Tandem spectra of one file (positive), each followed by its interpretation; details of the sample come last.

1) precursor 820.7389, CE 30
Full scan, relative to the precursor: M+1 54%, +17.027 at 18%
549.4858 (100, C35H65O4+), 547.4692 (52, C35H63O4+), 81.0697 (30, C6H9+), 83.0851 (28, C6H11+), 95.0852 (27, C7H11+), 69.0697 (20, C5H9+), 109.1008 (18, C8H13+), 57.0698 (17, C4H9+), 92.0109 (17), 135.1172 (14, C10H15+), 121.1006 (13, C9H13+), 67.0541 (13, C5H7+), 97.1010 (13, C7H13+), 237.2213 (12, C16H29O+)
Result: Lipid: TG 48:2 (C51H94O6, [M+NH4]+). RT = 28.3 min

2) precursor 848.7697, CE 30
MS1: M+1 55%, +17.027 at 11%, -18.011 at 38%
577.5142 (100), 95.0853 (81, C7H11+), 69.0699 (70, C5H9+), 549.4837 (67), 83.0852 (66, C6H11+), 575.5037 (64, C37H67O4+), 109.1009 (48, C8H13+), 81.0695 (47, C6H9+), 67.0543 (46, C5H7+), 121.1005 (41, C9H13+), 97.1008 (36, C7H13+), 356.7289 (26), 71.0854 (25, C5H11+), 491.3419 (24)
Result: Lipid: TG 50:2 (C53H98O6, [M+NH4]+). RT = 28.1 min

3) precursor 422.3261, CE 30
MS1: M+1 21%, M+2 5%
149.0231 (100, C8H5O3+), 71.0854 (12, C5H11+), 167.0339 (11, C8H7O4+), 57.0702 (7, C4H9+), 102.1279 (7), 199.8740 (6), 272.2161 (6)
Result: Likely formula C25H40O4 ([M+NH4]+, ion C25H44NO4+). Confidence 0.93. RT = 28.3 min

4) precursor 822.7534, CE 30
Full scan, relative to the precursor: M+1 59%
549.4861 (100, C35H65O4+), 551.5000 (42, C35H67O4+), 95.0851 (31, C7H11+), 71.0854 (28, C5H11+), 81.0698 (26, C6H9+), 57.0701 (22, C4H9+), 83.0851 (22, C6H11+), 85.1008 (21, C6H13+), 97.1009 (18, C7H13+), 109.1009 (17, C8H13+), 92.0115 (15), 69.0697 (12, C5H9+), 67.0541 (12, C5H7+), 135.1167 (12, C10H15+)
Result: Level 3: TG 48:1 | C51H96O6 | [M+NH4]+. RT = 28.4 min

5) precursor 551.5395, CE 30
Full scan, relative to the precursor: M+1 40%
57.0700 (100, C4H9+), 71.0855 (89, C5H11+), 85.1009 (66, C6H13+), 57.0336 (38, C3H5O+), 95.0853 (15, C7H11+), 69.0699 (13, C5H9+), 81.0698 (11, C6H9+), 83.0852 (11, C6H11+), 92.0115 (10), 254.8622 (9), 522.2032 (8), 224.0828 (8), 52.9663 (5)
Result: Formula only (level 4): C36H70O3, [M+H]+. RT = 28.2 min

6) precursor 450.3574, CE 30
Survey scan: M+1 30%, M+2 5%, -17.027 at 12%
60.0809 (100, C3H10N+), 149.0230 (10, C8H5O3+)
Result: Composition C27H48NO4+; not identified further. Confidence 0.97. RT = 28.4 min

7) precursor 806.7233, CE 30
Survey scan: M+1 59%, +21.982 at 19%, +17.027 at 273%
535.4713 (100, C34H63O4+), 92.0107 (99), 83.0854 (57, C6H11+), 547.4719 (57, C35H63O4+), 95.0853 (44, C7H11+), 538.6180 (32), 373.3120 (31), 277.9166 (30), 311.8456 (28), 247.9597 (27), 90.9247 (26)
Result: triacylglycerol; TG 47:2; C50H92O6; [M+NH4]+. Only the total of carbons and double bonds is known. RT = 28.4 min

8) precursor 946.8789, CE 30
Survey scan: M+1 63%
81.0698 (100, C6H9+), 647.5939 (98, C42H79O4+), 83.0852 (83, C6H11+), 92.0073 (75), 95.0853 (71, C7H11+), 71.0854 (67, C5H11+), 97.1010 (66, C7H13+), 109.1009 (62, C8H13+), 69.0698 (52, C5H9+), 675.6214 (50), 74.0964 (48), 661.6107 (46, C43H81O4+), 673.6082 (45), 92.0130 (44)
Result: Composition C60H116NO6+; not identified further. Likely class: Glycerolipids. Confidence 0.99. RT = 28.2 min

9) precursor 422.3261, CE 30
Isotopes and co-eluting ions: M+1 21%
149.0229 (100, C8H5O3+), 167.0336 (13, C8H7O4+), 71.0854 (12, C5H11+), 57.0700 (11, C4H9+), 92.0086 (6), 316.2320 (6), 320.7369 (5), 103.1021 (5), 146.0333 (5), 123.9421 (5), 62.0378 (4)
Result: Likely formula C25H40O4 ([M+NH4]+, ion C25H44NO4+). Likely class: Benzene and substituted derivatives. Confidence 0.92. RT = 28.2 min

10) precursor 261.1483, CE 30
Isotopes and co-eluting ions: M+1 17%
149.0230 (100, C8H5O3+), 57.0699 (16, C4H9+), 71.0854 (14, C5H11+), 121.0283 (3)
Result: Composition C16H21O3+; not identified further. Likely class: Benzene and substituted derivatives. Confidence 1.00. RT = 28.2 min

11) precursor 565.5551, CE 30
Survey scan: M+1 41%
57.0700 (100, C4H9+), 71.0855 (88, C5H11+), 85.1011 (61, C6H13+), 57.0337 (35, C3H5O+), 92.0102 (23), 282.2809 (15), 310.3109 (12), 93.0367 (11), 75.0259 (9), 95.0855 (9, C7H11+), 180.8014 (7), 99.1167 (6, C7H15+), 83.0853 (6, C6H11+), 69.0700 (6, C5H9+)
Result: Level 4: C37H73O3+. RT = 28.4 min

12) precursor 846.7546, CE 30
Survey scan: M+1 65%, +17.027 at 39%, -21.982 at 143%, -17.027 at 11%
575.5031 (100, C37H67O4+), 547.4682 (72), 121.1011 (37, C9H13+), 97.1010 (36, C7H13+), 69.0700 (34, C5H9+), 95.0857 (27, C7H11+), 841.9127 (25), 81.0698 (24, C6H9+), 93.0701 (24, C7H9+), 109.1009 (24, C8H13+), 88.9073 (21), 626.4409 (21), 67.0542 (18, C5H7+), 97.9480 (17)
Result: Likely formula C53H96O6 ([M+NH4]+, ion C53H100NO6+). Likely class: Glycerolipids. Confidence 1.00. RT = 28.1 min

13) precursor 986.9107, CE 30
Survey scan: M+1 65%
687.6225 (100), 603.5319 (61, C39H71O4+), 95.0852 (43, C7H11+), 81.0697 (29, C6H9+), 92.0115 (29), 69.0699 (27, C5H9+), 97.1010 (25, C7H13+), 83.0851 (22, C6H11+), 121.1011 (19, C9H13+), 93.0695 (14, C7H9+), 109.1009 (13, C8H13+), 135.1168 (12, C10H15+), 484.0610 (10), 79.0541 (9, C6H7+)
Result: triacylglycerol; TG 60:3; C63H116O6; [M+NH4]+. RT = 28.3 min

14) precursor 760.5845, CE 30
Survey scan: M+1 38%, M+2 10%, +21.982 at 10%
184.0729 (100, C5H15NO4P+), 378.3605 (38), 393.8097 (35), 132.0839 (34), 92.0079 (32), 125.9246 (29)
Result: Level 3: PC 34:1 | C42H82NO8P | [M+H]+. RT = 28.3 min

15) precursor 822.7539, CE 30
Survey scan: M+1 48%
549.4840 (100), 551.5016 (46, C35H67O4+), 95.0853 (28, C7H11+), 57.0698 (25, C4H9+), 69.0695 (22, C5H9+), 81.0698 (21, C6H9+), 83.0852 (18, C6H11+), 109.1014 (18, C8H13+), 97.1009 (17, C7H13+), 71.0855 (16, C5H11+), 239.2348 (16), 85.1010 (13, C6H13+), 67.0543 (12, C5H7+), 111.1165 (12, C8H15+)
Result: Level 3: TG 48:1 | C51H96O6 | [M+NH4]+. RT = 28.2 min

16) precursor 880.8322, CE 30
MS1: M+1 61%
607.5642 (100, C39H75O4+), 579.5359 (96), 71.0855 (58, C5H11+), 74.0963 (56), 95.0851 (47, C7H11+), 85.1011 (43, C6H13+), 81.0696 (32, C6H9+), 109.1012 (30, C8H13+), 92.0103 (25), 551.4993 (24), 83.0852 (22, C6H11+), 97.1013 (21, C7H13+), 123.1165 (18, C9H15+), 67.0541 (13, C5H7+)
Result: Composition C55H110NO6+; not identified further. Likely class: Glycerolipids. Confidence 1.00. RT = 28.1 min

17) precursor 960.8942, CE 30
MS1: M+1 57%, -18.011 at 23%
577.5172 (100, C37H69O4+), 687.6230 (85), 661.6050 (73), 83.0852 (49, C6H11+), 95.0852 (41, C7H11+), 109.1008 (41, C8H13+), 81.0697 (40, C6H9+), 69.0698 (27, C5H9+), 85.1009 (26, C6H13+), 88.1121 (24), 429.4418 (21), 844.0515 (21), 722.3680 (21), 92.0104 (21)
Result: Composition C61H118NO6+; not identified further. Likely class: Glycerolipids. Confidence 1.00. RT = 28.4 min

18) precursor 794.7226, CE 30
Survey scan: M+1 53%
92.0107 (100), 523.4686 (56), 71.0854 (53, C5H11+), 69.0697 (51, C5H9+), 57.0699 (49, C4H9+), 95.0855 (49, C7H11+), 81.0695 (31, C6H9+), 521.4519 (29), 83.0852 (29, C6H11+), 109.1005 (28, C8H13+), 452.1609 (26), 97.1005 (25, C7H13+), 785.2366 (25), 697.3548 (25)
Result: Lipid: TG 46:1 (C49H92O6, [M+NH4]+). RT = 28.2 min

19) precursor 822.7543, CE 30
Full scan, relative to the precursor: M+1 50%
549.4860 (100, C35H65O4+), 95.0851 (44, C7H11+), 81.0697 (42, C6H9+), 71.0855 (38, C5H11+), 551.5039 (38, C35H67O4+), 57.0698 (32, C4H9+), 109.1009 (32, C8H13+), 83.0851 (31, C6H11+), 69.0698 (29, C5H9+), 92.0095 (27), 97.1010 (27, C7H13+), 85.1007 (23, C6H13+), 67.0541 (11, C5H7+), 237.2214 (11, C16H29O+)
Result: triacylglycerol; TG 48:1; C51H96O6; [M+NH4]+. RT = 28.1 min

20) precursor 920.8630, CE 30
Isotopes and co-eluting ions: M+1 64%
74.0962 (100), 535.4686 (58), 88.1118 (57), 81.0699 (56, C6H9+), 95.0851 (54, C7H11+), 109.1009 (54, C8H13+), 649.6093 (53, C42H81O4+), 71.0854 (46, C5H11+), 661.6043 (41), 647.5934 (37, C42H79O4+), 549.4836 (33), 83.0851 (32, C6H11+), 97.1009 (27, C7H13+), 69.0697 (26, C5H9+)
Result: Composition C58H114NO6+; not identified further. Likely class: Glycerolipids. Confidence 0.98. RT = 28.4 min

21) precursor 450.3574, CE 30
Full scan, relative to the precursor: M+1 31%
60.0808 (100, C3H10N+), 149.0228 (9, C8H5O3+)
Result: Tentative composition C27H48NO4+. Confidence 0.56. RT = 28.2 min

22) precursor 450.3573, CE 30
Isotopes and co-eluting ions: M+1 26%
60.0809 (100, C3H10N+), 149.0229 (8, C8H5O3+)
Result: Composition C27H48NO4+; not identified further. Confidence 0.97. RT = 28.3 min

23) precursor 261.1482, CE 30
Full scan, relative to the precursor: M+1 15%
149.0230 (100, C8H5O3+), 71.0855 (17, C5H11+), 57.0699 (16, C4H9+), 121.0281 (4, C7H5O2+)
Result: Composition C16H21O3+; not identified further. Likely class: Benzene and substituted derivatives. Confidence 1.00. RT = 28.3 min

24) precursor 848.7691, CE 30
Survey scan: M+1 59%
549.4868 (100, C35H65O4+), 577.5156 (95, C37H69O4+), 575.5021 (94, C37H67O4+), 83.0857 (31, C6H11+), 71.0855 (30, C5H11+), 109.1014 (29, C8H13+), 95.0853 (28, C7H11+), 69.0700 (27, C5H9+), 81.0699 (26, C6H9+), 121.1011 (23, C9H13+), 97.1013 (23, C7H13+), 85.1013 (17, C6H13+), 135.1172 (17, C10H15+), 67.0544 (15, C5H7+)
Result: triacylglycerol; TG 50:2; C53H98O6; [M+NH4]+. RT = 28.3 min

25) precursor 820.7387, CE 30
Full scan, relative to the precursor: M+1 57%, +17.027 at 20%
549.4863 (100, C35H65O4+), 92.0107 (51), 83.0852 (44, C6H11+), 547.4688 (44, C35H63O4+), 81.0698 (44, C6H9+), 95.0853 (36, C7H11+), 69.0699 (20, C5H9+), 109.1008 (19, C8H13+), 121.1009 (18, C9H13+), 521.4510 (17), 71.0854 (17, C5H11+), 57.0700 (17, C4H9+), 67.0541 (15, C5H7+), 123.1166 (14, C9H15+)
Result: triacylglycerol; TG 48:2; C51H94O6; [M+NH4]+. RT = 28.2 min

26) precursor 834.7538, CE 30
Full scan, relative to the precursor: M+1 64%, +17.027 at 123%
81.0697 (100, C6H9+), 95.0852 (96, C7H11+), 83.0852 (75, C6H11+), 109.1008 (62, C8H13+), 97.1009 (56, C7H13+), 563.4974 (48), 549.4828 (42), 575.5047 (37), 721.2911 (37), 758.9293 (34), 71.0854 (32, C5H11+), 67.0541 (31, C5H7+), 69.0697 (31, C5H9+), 272.0375 (30)
Result: triacylglycerol; TG 49:2; C52H96O6; [M+NH4]+. RT = 28.4 min

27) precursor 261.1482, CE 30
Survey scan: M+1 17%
149.0230 (100, C8H5O3+), 57.0699 (15, C4H9+), 71.0854 (14, C5H11+), 121.0284 (4)
Result: Composition C16H21O3+; not identified further. Likely class: Benzene and substituted derivatives. Confidence 1.00. RT = 28.4 min

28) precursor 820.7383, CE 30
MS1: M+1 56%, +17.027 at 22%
549.4861 (100, C35H65O4+), 81.0697 (67, C6H9+), 95.0851 (61, C7H11+), 83.0852 (61, C6H11+), 97.1009 (48, C7H13+), 547.4695 (47, C35H63O4+), 121.1008 (43, C9H13+), 69.0697 (42, C5H9+), 109.1010 (39, C8H13+), 135.1165 (36, C10H15+), 57.0700 (34, C4H9+), 67.0542 (33, C5H7+), 71.0853 (32, C5H11+), 85.1009 (29, C6H13+)
Result: triacylglycerol; TG 48:2; C51H94O6; [M+NH4]+. RT = 28.4 min

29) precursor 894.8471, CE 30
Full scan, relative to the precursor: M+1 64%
593.5482 (100, C38H73O4+), 71.0854 (61, C5H11+), 95.0853 (57, C7H11+), 607.5576 (52), 85.1009 (44, C6H13+), 621.5782 (41, C40H77O4+), 97.1010 (41, C7H13+), 123.1164 (34, C9H15+), 81.0698 (34, C6H9+), 109.1010 (32, C8H13+), 88.1121 (26), 217.2424 (18), 380.4387 (18), 425.8096 (17)
Result: Composition C56H112NO6+; not identified further. Likely class: Glycerolipids. Confidence 1.00. RT = 28.3 min

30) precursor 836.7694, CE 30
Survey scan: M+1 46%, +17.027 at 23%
563.5013 (100, C36H67O4+), 95.0856 (61, C7H11+), 565.5117 (51), 67.0541 (46, C5H7+), 92.0115 (46), 109.1009 (43, C8H13+), 69.0695 (41, C5H9+), 97.1006 (38, C7H13+), 92.0071 (34), 81.0287 (33), 742.0081 (32), 135.1166 (31, C10H15+), 85.1013 (30, C6H13+), 205.2548 (29)
Result: Likely formula C52H98O6 ([M+NH4]+, ion C52H102NO6+). Likely class: Glycerolipids. Confidence 1.00. RT = 28.4 min

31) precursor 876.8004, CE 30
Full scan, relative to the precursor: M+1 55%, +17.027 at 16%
577.5163 (100, C37H69O4+), 92.0116 (85), 81.0701 (39, C6H9+), 92.0067 (38), 95.0851 (33, C7H11+), 174.1879 (30), 550.5875 (30), 213.1266 (29, C15H17O+), 856.3120 (29), 67.0544 (29, C5H7+), 74.0959 (28), 391.2569 (28), 85.1007 (27, C6H13+), 171.7895 (27)
Result: Composition C55H106NO6+; not identified further. Likely class: Glycerolipids. Confidence 0.99. RT = 28.4 min

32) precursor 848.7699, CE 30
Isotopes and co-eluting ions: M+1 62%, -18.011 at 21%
95.0851 (100, C7H11+), 549.4889 (91), 575.4954 (86), 577.5157 (83, C37H69O4+), 83.0852 (82, C6H11+), 81.0698 (68, C6H9+), 109.1008 (59, C8H13+), 69.0697 (58, C5H9+), 97.1010 (53, C7H13+), 237.2203 (48, C16H29O+), 67.0541 (43, C5H7+), 121.1005 (42, C9H13+), 135.1173 (41, C10H15+), 123.1167 (36, C9H15+)
Result: Likely formula C53H98O6 ([M+NH4]+, ion C53H102NO6+). Likely class: Glycerolipids. Confidence 0.96. RT = 28.2 min

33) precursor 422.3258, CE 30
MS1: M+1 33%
149.0231 (100, C8H5O3+), 167.0335 (14, C8H7O4+), 57.0701 (13, C4H9+), 71.0855 (11, C5H11+), 102.1279 (7), 278.2375 (6), 92.0086 (6), 143.9016 (5), 262.1232 (5), 97.8913 (5), 76.9016 (5), 63.9422 (4)
Result: Likely formula C25H40O4 ([M+NH4]+, ion C25H44NO4+). Likely class: Benzene and substituted derivatives. Confidence 0.92. RT = 28.5 min

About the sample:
Organism: Mus musculus
Mass spectrometer: Thermo Q Exactive Orbitrap
Run details: time: 96 h; dose: 100 uM; genotype: wild type; strain: 3T3-L1; material: differentiated adipocytes (cultured cells); treatment: even-chain fatty acid mix (FA 16:0, FA 16:1(9Z))
Data set: Quantifying acyl-chain diversity in isobaric compound lipids containing monomethyl branched-chain fatty acids
